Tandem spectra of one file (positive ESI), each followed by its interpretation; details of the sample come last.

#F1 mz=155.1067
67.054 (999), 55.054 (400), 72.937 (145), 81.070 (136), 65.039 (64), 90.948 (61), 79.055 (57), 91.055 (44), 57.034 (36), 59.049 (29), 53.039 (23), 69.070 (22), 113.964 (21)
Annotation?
The ion is C9H15O2+. Confidence 1.00. RT 14.9 min.

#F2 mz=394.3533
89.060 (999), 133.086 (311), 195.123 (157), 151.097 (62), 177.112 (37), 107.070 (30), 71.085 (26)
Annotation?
Ion C21H48NO5+, likely [M+NH4]+ of C21H44O5; structure open. Confidence 0.97. RT 14.7 min.
Ranked candidates for C21H44O5 [M+NH4]+: 2-[2-[2-(2-tridecoxyethoxy)ethoxy]ethoxy]ethanol, CCCCCCCCCCCCCOCCOCCOCCOCCO (13%); 2-[2-[2-(2-tridecan-7-yloxyethoxy)ethoxy]ethoxy]ethanol, CCCCCCC(CCCCCC)OCCOCCOCCOCCO (6%); CCCCCCCCCCCC(C)OCCOCCOCCOCCO (in silico) (4%); other (77%)

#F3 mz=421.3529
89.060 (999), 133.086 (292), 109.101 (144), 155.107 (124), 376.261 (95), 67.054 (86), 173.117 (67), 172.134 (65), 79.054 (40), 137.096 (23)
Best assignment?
Ion C23H49O6+, likely [M+H]+ of C23H48O6; structure open. Confidence 0.83. RT 14.5 min.
Ranked candidates for C23H48O6 [M+H]+: 2-[2-[2-[2-(2-tridecoxyethoxy)ethoxy]ethoxy]ethoxy]ethanol, CCCCCCCCCCCCCOCCOCCOCCOCCOCCO (24%); other (76%)

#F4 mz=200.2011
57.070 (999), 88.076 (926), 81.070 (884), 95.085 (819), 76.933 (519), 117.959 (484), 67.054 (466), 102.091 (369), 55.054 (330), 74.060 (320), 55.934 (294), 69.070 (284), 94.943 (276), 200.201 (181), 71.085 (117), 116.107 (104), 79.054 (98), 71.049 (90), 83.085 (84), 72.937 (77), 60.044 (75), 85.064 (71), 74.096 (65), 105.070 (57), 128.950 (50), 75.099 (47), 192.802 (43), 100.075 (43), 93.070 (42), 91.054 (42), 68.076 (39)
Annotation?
Ion C12H26NO+, likely [M+H]+ of C12H25NO; structure open. Confidence 0.95. RT 14.5 min.
Ranked candidates for C12H25NO [M+H]+: Dodecanamide, CCCCCCCCCCCC(N)=O (21%); other (79%)

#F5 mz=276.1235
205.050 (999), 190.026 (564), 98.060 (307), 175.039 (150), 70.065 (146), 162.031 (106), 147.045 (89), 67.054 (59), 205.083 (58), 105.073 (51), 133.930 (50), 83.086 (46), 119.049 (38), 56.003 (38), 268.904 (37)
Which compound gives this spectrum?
Ion C15H18NO4+, likely [M+H]+ of C15H17NO4; structure open. Confidence 0.99. RT 14.6 min.
Ranked candidates for C15H17NO4 [M+H]+: COc1cc2c(cc1C=CC(=O)N1CCCC1)OCO2 (49%); COc1cc(C=CC(=O)N2CCCC2)cc2c1OCO2 (5%); other (46%)

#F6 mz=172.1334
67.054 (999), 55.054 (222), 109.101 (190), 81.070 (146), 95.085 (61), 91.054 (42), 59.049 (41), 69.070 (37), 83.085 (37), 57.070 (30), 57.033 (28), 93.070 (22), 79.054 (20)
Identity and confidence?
The ion is C9H18NO2+. Confidence 0.99. RT 14.4 min.

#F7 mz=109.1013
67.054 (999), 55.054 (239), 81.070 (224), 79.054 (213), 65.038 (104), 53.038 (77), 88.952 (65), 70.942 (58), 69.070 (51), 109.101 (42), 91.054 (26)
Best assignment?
The ion is C8H13+. Confidence 1.00. RT 14.6 min.

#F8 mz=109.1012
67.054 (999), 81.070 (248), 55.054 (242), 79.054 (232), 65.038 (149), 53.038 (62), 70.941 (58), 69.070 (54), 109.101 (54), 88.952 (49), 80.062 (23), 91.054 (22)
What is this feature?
The ion is C8H13+. May be an in-source fragment. Confidence 1.00. RT 14.8 min.

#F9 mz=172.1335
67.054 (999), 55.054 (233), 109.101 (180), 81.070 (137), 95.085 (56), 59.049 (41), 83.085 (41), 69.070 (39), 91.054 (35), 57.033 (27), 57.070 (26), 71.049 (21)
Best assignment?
The ion is C9H18NO2+. Confidence 0.99. RT 14.5 min.

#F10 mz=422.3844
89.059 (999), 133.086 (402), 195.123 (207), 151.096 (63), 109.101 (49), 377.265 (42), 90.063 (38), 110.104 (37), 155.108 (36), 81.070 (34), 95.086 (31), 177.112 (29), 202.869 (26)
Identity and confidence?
Ion C23H52NO5+, likely [M+NH4]+ of C23H48O5; structure open. Confidence 0.94. RT 14.4 min.
Ranked candidates for C23H48O5 [M+NH4]+: 2-[2-[2-(2-pentadecoxyethoxy)ethoxy]ethoxy]ethanol, CCCCCCCCCCCCCCCOCCOCCOCCOCCO (52%); other (48%)

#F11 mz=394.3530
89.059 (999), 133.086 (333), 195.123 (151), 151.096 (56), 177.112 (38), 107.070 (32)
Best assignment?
Ion C21H48NO5+, likely [M+NH4]+ of C21H44O5; structure open. Confidence 0.97. RT 14.3 min.
Ranked candidates for C21H44O5 [M+NH4]+: 2-[2-[2-(2-tridecoxyethoxy)ethoxy]ethoxy]ethanol, CCCCCCCCCCCCCOCCOCCOCCOCCO (13%); 2-[2-[2-(2-tridecan-7-yloxyethoxy)ethoxy]ethoxy]ethanol, CCCCCCC(CCCCCC)OCCOCCOCCOCCO (6%); CCCCCCCCCCCC(C)OCCOCCOCCOCCO (in silico) (4%); other (77%)

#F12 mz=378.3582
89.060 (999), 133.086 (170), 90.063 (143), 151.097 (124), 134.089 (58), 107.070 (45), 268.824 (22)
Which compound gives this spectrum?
Ion C21H48NO4+, likely [M+NH4]+ of C21H44O4; structure open. Confidence 0.98. RT 14.5 min.
Ranked candidates for C21H44O4 [M+NH4]+: 2-[2-(2-pentadecoxyethoxy)ethoxy]ethanol, CCCCCCCCCCCCCCCOCCOCCOCCO (48%); other (52%)

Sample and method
Species: Piper
Instrument: Orbitrap ID-X
Preparation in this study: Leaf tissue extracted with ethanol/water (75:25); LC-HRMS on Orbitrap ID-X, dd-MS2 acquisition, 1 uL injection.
Run details: extract: ethanol/water 75:25; material: leaf; method: LC-HRMS Orbitrap ID-X, dd-MS2, 1 uL injection
Study: Piper Plants LC-HRMS Screening
Keywords: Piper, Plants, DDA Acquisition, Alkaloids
